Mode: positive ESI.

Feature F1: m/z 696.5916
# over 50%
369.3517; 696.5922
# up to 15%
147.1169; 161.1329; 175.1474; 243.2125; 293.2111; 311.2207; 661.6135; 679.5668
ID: C45H78NO4+; most likely C45H74O4 as [M+NH4]+. No structure assigned. Estimated probability 0.99. Retention time: 559 s.
Peak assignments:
- m/z 293.2111 C18H29O3+
- m/z 311.2207 C18H31O4+
- m/z 369.3517 C27H45+
- m/z 679.5668 C45H75O4+
- m/z 696.5922 precursor

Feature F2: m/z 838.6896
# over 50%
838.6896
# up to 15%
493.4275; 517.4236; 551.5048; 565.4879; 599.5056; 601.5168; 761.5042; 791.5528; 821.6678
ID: Ion formula C53H92NO6+; adduct and structure open. Estimated probability 0.97. Retention time: 573 s.
Peak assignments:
- m/z 493.4275 C31H57O4+
- m/z 517.4236 C33H57O4+
- m/z 551.5048 C35H67O4+
- m/z 565.4879 C38H63NO2+•
- m/z 599.5056 C39H67O4+
- m/z 601.5168 C39H69O4+
- m/z 821.6678 C53H89O6+
- m/z 838.6896 precursor

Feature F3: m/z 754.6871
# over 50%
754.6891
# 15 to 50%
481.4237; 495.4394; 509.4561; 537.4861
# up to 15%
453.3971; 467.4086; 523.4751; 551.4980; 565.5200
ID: Level 3: TG 43:0 | C46H88O6 | [M+NH4]+. Retention time: 597 s.
Peak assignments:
- m/z 453.3971 C28H53O4+
- m/z 467.4086 C29H55O4+
- m/z 481.4237 C30H57O4+
- m/z 495.4394 C31H59O4+
- m/z 509.4561 C32H61O4+
- m/z 523.4751 C33H63O4+
- m/z 537.4861 C34H65O4+
- m/z 565.5200 C36H69O4+
- m/z 754.6891 precursor

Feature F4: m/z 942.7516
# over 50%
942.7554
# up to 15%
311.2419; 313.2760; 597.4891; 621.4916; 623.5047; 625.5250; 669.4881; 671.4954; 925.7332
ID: Ion formula C61H100NO6+; adduct and structure open. Estimated probability 0.99. Retention time: 593 s.
Peak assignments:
- m/z 597.4891 C39H65O4+
- m/z 623.5047 C41H67O4+
- m/z 669.4881 C45H65O4+
- m/z 925.7332 C61H97O6+
- m/z 942.7554 precursor

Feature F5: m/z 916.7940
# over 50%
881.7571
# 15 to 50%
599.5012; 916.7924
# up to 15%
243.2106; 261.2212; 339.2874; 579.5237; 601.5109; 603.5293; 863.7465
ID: Best ion formula, uncertain: C57H106NO7+. Retention time: 560 s.
Peak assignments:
- m/z 261.2212 C18H29O+
- m/z 599.5012 C39H67O4+
- m/z 863.7465 C57H99O5+
- m/z 881.7571 C57H101O6+
- m/z 916.7924 precursor

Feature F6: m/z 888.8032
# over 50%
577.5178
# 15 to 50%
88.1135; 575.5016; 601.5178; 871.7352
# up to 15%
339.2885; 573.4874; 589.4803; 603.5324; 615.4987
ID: Ion formula C56H106NO6+; adduct and structure open. Estimated probability 0.91. Retention time: 597 s.
Peak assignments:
- m/z 575.5016 C37H67O4+
- m/z 577.5178 C37H69O4+
- m/z 589.4803 C37H65O5+
- m/z 601.5178 C39H69O4+
- m/z 603.5324 C39H71O4+

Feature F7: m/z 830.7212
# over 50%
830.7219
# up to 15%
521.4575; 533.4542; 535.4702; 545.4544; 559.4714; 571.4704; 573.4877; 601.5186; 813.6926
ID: Lipid: TG 49:4 (C52H92O6, [M+NH4]+). Retention time: 594 s.
Peak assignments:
- m/z 521.4575 C33H61O4+
- m/z 533.4542 C34H61O4+
- m/z 535.4702 C34H63O4+
- m/z 545.4544 C35H61O4+
- m/z 559.4714 C36H63O4+
- m/z 571.4704 C37H63O4+
- m/z 573.4877 C37H65O4+
- m/z 601.5186 C39H69O4+
- m/z 813.6926 C52H93O6+
- m/z 830.7219 precursor

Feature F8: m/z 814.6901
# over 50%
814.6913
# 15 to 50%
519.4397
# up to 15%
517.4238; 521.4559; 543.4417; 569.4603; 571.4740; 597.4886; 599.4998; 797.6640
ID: triacylglycerol; TG 48:5; C51H88O6; [M+NH4]+. Sum composition; the individual chains are not resolved. Retention time: 573 s.
Peak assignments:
- m/z 517.4238 C33H57O4+
- m/z 519.4397 C33H59O4+
- m/z 521.4559 C33H61O4+
- m/z 543.4417 C35H59O4+
- m/z 569.4603 C37H61O4+
- m/z 571.4740 C37H63O4+
- m/z 597.4886 C39H65O4+
- m/z 599.4998 C39H67O4+
- m/z 797.6640 C51H89O6+
- m/z 814.6913 precursor

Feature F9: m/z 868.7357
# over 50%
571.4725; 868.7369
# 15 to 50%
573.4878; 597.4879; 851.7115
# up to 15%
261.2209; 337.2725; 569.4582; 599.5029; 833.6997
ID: Lipid: TG 52:6 (C55H94O6, [M+NH4]+). Sum composition; the individual chains are not resolved. Retention time: 590 s.
Peak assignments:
- m/z 261.2209 C18H29O+
- m/z 337.2725 C21H37O3+
- m/z 569.4582 C37H61O4+
- m/z 571.4725 C37H63O4+
- m/z 573.4878 C37H65O4+
- m/z 597.4879 C39H65O4+
- m/z 599.5029 C39H67O4+
- m/z 833.6997 C55H93O5+
- m/z 851.7115 C55H95O6+
- m/z 868.7369 precursor

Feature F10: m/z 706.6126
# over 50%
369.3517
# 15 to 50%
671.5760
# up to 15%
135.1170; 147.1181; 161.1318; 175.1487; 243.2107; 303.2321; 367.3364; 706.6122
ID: [M+NH4]+ of CE 20:4;O, C47H76O3. Estimated probability 0.99. Retention time: 559 s.
Peak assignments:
- m/z 303.2321 C20H31O2+
- m/z 367.3364 C27H43+
- m/z 369.3517 C27H45+
- m/z 671.5760 C47H75O2+
- m/z 706.6122 precursor

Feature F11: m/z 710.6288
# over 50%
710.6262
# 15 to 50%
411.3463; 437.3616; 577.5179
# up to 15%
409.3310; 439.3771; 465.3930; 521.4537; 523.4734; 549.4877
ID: Lipid: TG 40:1 (C43H80O6, [M+NH4]+). Retention time: 557 s.
Peak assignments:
- m/z 409.3310 C25H45O4+
- m/z 411.3463 C25H47O4+
- m/z 437.3616 C27H49O4+
- m/z 439.3771 C27H51O4+
- m/z 465.3930 C29H53O4+
- m/z 521.4537 C33H61O4+
- m/z 523.4734 C33H63O4+
- m/z 549.4877 C35H65O4+
- m/z 577.5179 C37H69O4+
- m/z 710.6262 precursor

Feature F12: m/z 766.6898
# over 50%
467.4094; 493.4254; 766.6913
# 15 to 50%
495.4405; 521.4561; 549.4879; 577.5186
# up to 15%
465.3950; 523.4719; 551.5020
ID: [M+NH4]+ of TG 44:1, C47H88O6 (rule-based lipid annotation). Retention time: 592 s.
Peak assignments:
- m/z 465.3950 C29H53O4+
- m/z 467.4094 C29H55O4+
- m/z 493.4254 C31H57O4+
- m/z 495.4405 C31H59O4+
- m/z 521.4561 C33H61O4+
- m/z 523.4719 C33H63O4+
- m/z 549.4879 C35H65O4+
- m/z 551.5020 C35H67O4+
- m/z 577.5186 C37H69O4+
- m/z 766.6913 precursor

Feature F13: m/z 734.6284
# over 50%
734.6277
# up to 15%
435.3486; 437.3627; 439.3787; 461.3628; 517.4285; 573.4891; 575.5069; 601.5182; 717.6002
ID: [M+NH4]+ of TG 42:3, C45H80O6 (rule-based lipid annotation). Only the total of carbons and double bonds is known. Retention time: 543 s.
Peak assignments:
- m/z 435.3486 C27H47O4+
- m/z 437.3627 C27H49O4+
- m/z 439.3787 C27H51O4+
- m/z 461.3628 C29H49O4+
- m/z 517.4285 C33H57O4+
- m/z 573.4891 C37H65O4+
- m/z 575.5069 C37H67O4+
- m/z 601.5182 C39H69O4+
- m/z 717.6002 C45H81O6+
- m/z 734.6277 precursor

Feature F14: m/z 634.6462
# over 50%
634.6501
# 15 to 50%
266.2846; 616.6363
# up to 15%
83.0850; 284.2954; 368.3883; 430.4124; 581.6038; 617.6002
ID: Ion formula C42H84NO2+; adduct and structure open. Estimated probability 1.00. Retention time: 545 s.
Peak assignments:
- m/z 266.2846 C18H36N+
- m/z 284.2954 C18H38NO+
- m/z 368.3883 C24H50NO+
- m/z 616.6363 C42H82NO+
- m/z 634.6501 precursor

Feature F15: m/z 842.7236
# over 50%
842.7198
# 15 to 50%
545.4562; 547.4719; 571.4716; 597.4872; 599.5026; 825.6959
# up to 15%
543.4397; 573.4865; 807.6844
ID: triacylglycerol; TG 50:5; C53H92O6; [M+NH4]+. Retention time: 587 s.
Peak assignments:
- m/z 543.4397 C35H59O4+
- m/z 545.4562 C35H61O4+
- m/z 547.4719 C35H63O4+
- m/z 571.4716 C37H63O4+
- m/z 573.4865 C37H65O4+
- m/z 597.4872 C39H65O4+
- m/z 599.5026 C39H67O4+
- m/z 807.6844 C53H91O5+
- m/z 825.6959 C53H93O6+
- m/z 842.7198 precursor

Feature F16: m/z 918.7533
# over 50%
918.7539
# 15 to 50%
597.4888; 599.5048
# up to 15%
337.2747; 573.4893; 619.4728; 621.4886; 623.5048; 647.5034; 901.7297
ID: [M+NH4]+ of TG 56:9, C59H96O6 (rule-based lipid annotation). Retention time: 593 s.
Peak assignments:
- m/z 337.2747 C21H37O3+
- m/z 573.4893 C37H65O4+
- m/z 597.4888 C39H65O4+
- m/z 599.5048 C39H67O4+
- m/z 619.4728 C41H63O4+
- m/z 621.4886 C41H65O4+
- m/z 623.5048 C41H67O4+
- m/z 647.5034 C43H67O4+
- m/z 901.7297 C59H97O6+
- m/z 918.7539 precursor

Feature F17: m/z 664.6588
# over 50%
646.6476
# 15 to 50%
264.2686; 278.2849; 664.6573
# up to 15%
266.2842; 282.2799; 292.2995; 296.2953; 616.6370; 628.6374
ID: C43H86NO3+; most likely C43H85NO3 as [M+H]+. No structure assigned. Estimated probability 0.99. Retention time: 546 s.
Peak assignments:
- m/z 264.2686 C18H34N+
- m/z 278.2849 C19H36N+
- m/z 628.6374 C43H82NO+
- m/z 646.6476 C43H84NO2+
- m/z 664.6573 precursor

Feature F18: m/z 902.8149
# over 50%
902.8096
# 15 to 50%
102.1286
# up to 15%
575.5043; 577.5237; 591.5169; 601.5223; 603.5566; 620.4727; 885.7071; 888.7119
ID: Ion formula C57H108NO6+; adduct and structure open. Estimated probability 0.94. Retention time: 597 s.
Peak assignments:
- m/z 575.5043 C37H67O4+
- m/z 577.5237 C37H69O4+
- m/z 601.5223 C39H69O4+
- m/z 603.5566 C36H75O6+
- m/z 902.8096 precursor

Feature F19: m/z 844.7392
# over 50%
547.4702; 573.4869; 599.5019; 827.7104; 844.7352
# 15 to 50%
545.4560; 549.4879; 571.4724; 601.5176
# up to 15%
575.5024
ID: triacylglycerol; TG 50:4; C53H94O6; [M+NH4]+. Retention time: 599 s.
Peak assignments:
- m/z 545.4560 C35H61O4+
- m/z 547.4702 C35H63O4+
- m/z 549.4879 C35H65O4+
- m/z 571.4724 C37H63O4+
- m/z 573.4869 C37H65O4+
- m/z 575.5024 C37H67O4+
- m/z 599.5019 C39H67O4+
- m/z 601.5176 C39H69O4+
- m/z 827.7104 C53H95O6+
- m/z 844.7352 precursor

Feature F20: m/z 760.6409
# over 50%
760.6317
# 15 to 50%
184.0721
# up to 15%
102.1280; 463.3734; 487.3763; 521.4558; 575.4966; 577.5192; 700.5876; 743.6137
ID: Not annotated. Retention time: 558 s.

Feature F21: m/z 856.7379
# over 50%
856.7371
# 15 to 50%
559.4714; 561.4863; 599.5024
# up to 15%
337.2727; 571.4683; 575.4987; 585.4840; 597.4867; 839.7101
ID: Level 3: TG 51:5 | C54H94O6 | [M+NH4]+. Only the total of carbons and double bonds is known. Retention time: 597 s.
Peak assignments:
- m/z 337.2727 C21H37O3+
- m/z 559.4714 C36H63O4+
- m/z 561.4863 C36H65O4+
- m/z 597.4867 C39H65O4+
- m/z 599.5024 C39H67O4+
- m/z 839.7101 C54H95O6+
- m/z 856.7371 precursor

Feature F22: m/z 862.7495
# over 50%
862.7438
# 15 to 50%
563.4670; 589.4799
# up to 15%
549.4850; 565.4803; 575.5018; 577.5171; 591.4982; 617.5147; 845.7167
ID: Ion formula C53H100NO7+; adduct and structure open. Estimated probability 1.00. Retention time: 560 s.
Peak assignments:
- m/z 549.4850 C35H65O4+
- m/z 563.4670 C35H63O5+
- m/z 565.4803 C35H65O5+
- m/z 575.5018 C37H67O4+
- m/z 577.5171 C37H69O4+
- m/z 589.4799 C37H65O5+
- m/z 591.4982 C37H67O5+
- m/z 617.5147 C39H69O5+
- m/z 862.7438 precursor

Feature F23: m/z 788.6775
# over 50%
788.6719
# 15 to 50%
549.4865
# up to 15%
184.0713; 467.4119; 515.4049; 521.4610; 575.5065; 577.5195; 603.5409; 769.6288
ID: Level 4: C49H90NO6+. Retention time: 577 s.
Peak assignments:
- m/z 467.4119 C29H55O4+
- m/z 549.4865 C35H65O4+
- m/z 575.5065 C37H67O4+
- m/z 577.5195 C37H69O4+
- m/z 788.6719 precursor

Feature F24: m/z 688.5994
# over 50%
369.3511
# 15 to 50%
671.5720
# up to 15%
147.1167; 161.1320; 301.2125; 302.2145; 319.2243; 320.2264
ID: CE 20:5, C47H74O2, [M+NH4]+; cholesteryl ester by its class-specific fragments. Retention time: 551 s.
Peak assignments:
- m/z 147.1167 C11H15+
- m/z 369.3511 C27H45+

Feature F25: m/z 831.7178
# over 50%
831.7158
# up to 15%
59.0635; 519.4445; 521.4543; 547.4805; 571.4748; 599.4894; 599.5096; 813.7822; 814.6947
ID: Ion formula C51H95N2O6+; adduct and structure open. This ion alone may not settle the call. Estimated probability 0.96. Retention time: 583 s.
Peak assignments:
- m/z 519.4445 C33H59O4+
- m/z 571.4748 C37H63O4+
- m/z 599.4894 C38H65NO4+•
- m/z 814.6947 C51H92NO6+
- m/z 831.7158 precursor

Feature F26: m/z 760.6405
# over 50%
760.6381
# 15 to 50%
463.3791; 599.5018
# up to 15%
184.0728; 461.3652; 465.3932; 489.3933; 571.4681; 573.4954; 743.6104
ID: Formula only (level 4): ion C47H86NO6+; adduct uncertain. Retention time: 547 s.
Peak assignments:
- m/z 184.0728 C9H12O4+•
- m/z 461.3652 C29H49O4+
- m/z 463.3791 C29H51O4+
- m/z 465.3932 C29H53O4+
- m/z 489.3933 C31H53O4+
- m/z 599.5018 C39H67O4+
- m/z 760.6381 precursor

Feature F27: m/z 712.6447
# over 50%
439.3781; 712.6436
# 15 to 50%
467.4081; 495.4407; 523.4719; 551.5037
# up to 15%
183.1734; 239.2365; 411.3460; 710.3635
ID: [M+NH4]+ of TG 40:0, C43H82O6 (rule-based lipid annotation). Retention time: 572 s.
Peak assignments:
- m/z 411.3460 C25H47O4+
- m/z 439.3781 C27H51O4+
- m/z 467.4081 C29H55O4+
- m/z 495.4407 C31H59O4+
- m/z 523.4719 C33H63O4+
- m/z 551.5037 C35H67O4+
- m/z 712.6436 precursor

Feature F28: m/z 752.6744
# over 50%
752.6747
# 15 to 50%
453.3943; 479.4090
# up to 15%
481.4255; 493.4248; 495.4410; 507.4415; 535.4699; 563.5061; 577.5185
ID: Ion formula C46H90NO6+; adduct and structure open. Estimated probability 1.00. Retention time: 584 s.
Peak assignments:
- m/z 453.3943 C28H53O4+
- m/z 479.4090 C30H55O4+
- m/z 481.4255 C30H57O4+
- m/z 493.4248 C31H57O4+
- m/z 495.4410 C31H59O4+
- m/z 507.4415 C32H59O4+
- m/z 535.4699 C34H63O4+
- m/z 563.5061 C36H67O4+
- m/z 577.5185 C37H69O4+
- m/z 752.6747 precursor

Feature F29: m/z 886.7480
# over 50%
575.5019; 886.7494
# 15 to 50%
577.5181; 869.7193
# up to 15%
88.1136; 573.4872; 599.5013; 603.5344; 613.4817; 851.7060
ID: Best ion formula, uncertain: C55H100NO7+. Retention time: 590 s.
Peak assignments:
- m/z 575.5019 C37H67O4+
- m/z 577.5181 C37H69O4+
- m/z 613.4817 C39H65O5+
- m/z 869.7193 C55H97O7+
- m/z 886.7494 precursor

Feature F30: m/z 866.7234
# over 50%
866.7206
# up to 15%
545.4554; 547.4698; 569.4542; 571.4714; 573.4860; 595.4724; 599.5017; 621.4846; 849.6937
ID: triacylglycerol; TG 52:7; C55H92O6; [M+NH4]+. Retention time: 583 s.
Peak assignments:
- m/z 545.4554 C35H61O4+
- m/z 547.4698 C35H63O4+
- m/z 569.4542 C37H61O4+
- m/z 571.4714 C37H63O4+
- m/z 573.4860 C37H65O4+
- m/z 595.4724 C39H63O4+
- m/z 599.5017 C39H67O4+
- m/z 621.4846 C41H65O4+
- m/z 849.6937 C55H93O6+
- m/z 866.7206 precursor

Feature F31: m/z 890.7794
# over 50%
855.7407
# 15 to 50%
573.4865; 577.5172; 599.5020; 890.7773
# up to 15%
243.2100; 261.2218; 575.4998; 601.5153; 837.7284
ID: C55H104NO7+; most likely C55H100O7 as [M+NH4]+. No structure assigned. Class: Glycerolipids. Estimated probability 0.99. Retention time: 560 s.
Peak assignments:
- m/z 261.2218 C18H29O+
- m/z 573.4865 C37H65O4+
- m/z 577.5172 C37H69O4+
- m/z 837.7284 C55H97O5+
- m/z 855.7407 C55H99O6+
- m/z 890.7773 precursor

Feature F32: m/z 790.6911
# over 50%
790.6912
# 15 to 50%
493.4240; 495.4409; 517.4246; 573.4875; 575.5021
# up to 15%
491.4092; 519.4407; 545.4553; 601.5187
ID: triacylglycerol; TG 46:3; C49H88O6; [M+NH4]+. Retention time: 582 s.
Peak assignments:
- m/z 491.4092 C31H55O4+
- m/z 493.4240 C31H57O4+
- m/z 495.4409 C31H59O4+
- m/z 517.4246 C33H57O4+
- m/z 519.4407 C33H59O4+
- m/z 545.4553 C35H61O4+
- m/z 573.4875 C37H65O4+
- m/z 575.5021 C37H67O4+
- m/z 601.5187 C39H69O4+
- m/z 790.6912 precursor

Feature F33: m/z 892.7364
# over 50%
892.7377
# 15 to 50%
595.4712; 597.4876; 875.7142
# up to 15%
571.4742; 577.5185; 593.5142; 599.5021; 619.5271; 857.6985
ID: triacylglycerol; TG 54:8; C57H94O6; [M+NH4]+. Sum composition; the individual chains are not resolved. Retention time: 584 s.
Peak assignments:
- m/z 571.4742 C37H63O4+
- m/z 577.5185 C37H69O4+
- m/z 593.5142 C37H69O5+
- m/z 595.4712 C39H63O4+
- m/z 597.4876 C39H65O4+
- m/z 599.5021 C39H67O4+
- m/z 619.5271 C39H71O5+
- m/z 857.6985 C57H93O5+
- m/z 875.7142 C57H95O6+
- m/z 892.7377 precursor

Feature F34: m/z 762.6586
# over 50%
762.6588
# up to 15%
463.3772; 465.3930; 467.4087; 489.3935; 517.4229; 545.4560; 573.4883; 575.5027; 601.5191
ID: [M+NH4]+ of TG 44:3, C47H84O6 (rule-based lipid annotation). Retention time: 564 s.
Peak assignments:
- m/z 463.3772 C29H51O4+
- m/z 465.3930 C29H53O4+
- m/z 467.4087 C29H55O4+
- m/z 489.3935 C31H53O4+
- m/z 517.4229 C33H57O4+
- m/z 545.4560 C35H61O4+
- m/z 573.4883 C37H65O4+
- m/z 575.5027 C37H67O4+
- m/z 601.5191 C39H69O4+
- m/z 762.6588 precursor

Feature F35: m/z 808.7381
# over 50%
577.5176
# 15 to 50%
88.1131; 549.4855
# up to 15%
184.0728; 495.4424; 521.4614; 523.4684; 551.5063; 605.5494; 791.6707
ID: Ion formula C50H98NO6+; adduct and structure open. Estimated probability 0.96. Retention time: 575 s.
Peak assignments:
- m/z 495.4424 C31H59O4+
- m/z 549.4855 C35H65O4+
- m/z 551.5063 C35H67O4+
- m/z 577.5176 C37H69O4+

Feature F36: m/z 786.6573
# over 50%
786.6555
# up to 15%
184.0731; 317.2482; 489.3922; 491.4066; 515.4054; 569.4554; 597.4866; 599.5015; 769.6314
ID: Lipid: TG 46:5 (C49H84O6, [M+NH4]+). Retention time: 552 s.
Peak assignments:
- m/z 317.2482 C21H33O2+
- m/z 489.3922 C31H53O4+
- m/z 491.4066 C31H55O4+
- m/z 569.4554 C37H61O4+
- m/z 597.4866 C39H65O4+
- m/z 599.5015 C39H67O4+
- m/z 769.6314 C49H85O6+
- m/z 786.6555 precursor

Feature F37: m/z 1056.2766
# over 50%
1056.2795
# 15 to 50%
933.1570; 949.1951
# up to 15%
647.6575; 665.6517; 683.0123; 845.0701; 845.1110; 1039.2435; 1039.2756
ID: Not annotated. Retention time: 545 s.

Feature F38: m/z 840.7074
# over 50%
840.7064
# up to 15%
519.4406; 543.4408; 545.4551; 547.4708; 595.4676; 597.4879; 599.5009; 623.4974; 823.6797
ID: Lipid: TG 50:6 (C53H90O6, [M+NH4]+). Retention time: 577 s.
Peak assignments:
- m/z 519.4406 C33H59O4+
- m/z 543.4408 C35H59O4+
- m/z 545.4551 C35H61O4+
- m/z 547.4708 C35H63O4+
- m/z 597.4879 C39H65O4+
- m/z 599.5009 C39H67O4+
- m/z 823.6797 C53H91O6+
- m/z 840.7064 precursor

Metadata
Run type: pooled QC
Method: positive mode
Data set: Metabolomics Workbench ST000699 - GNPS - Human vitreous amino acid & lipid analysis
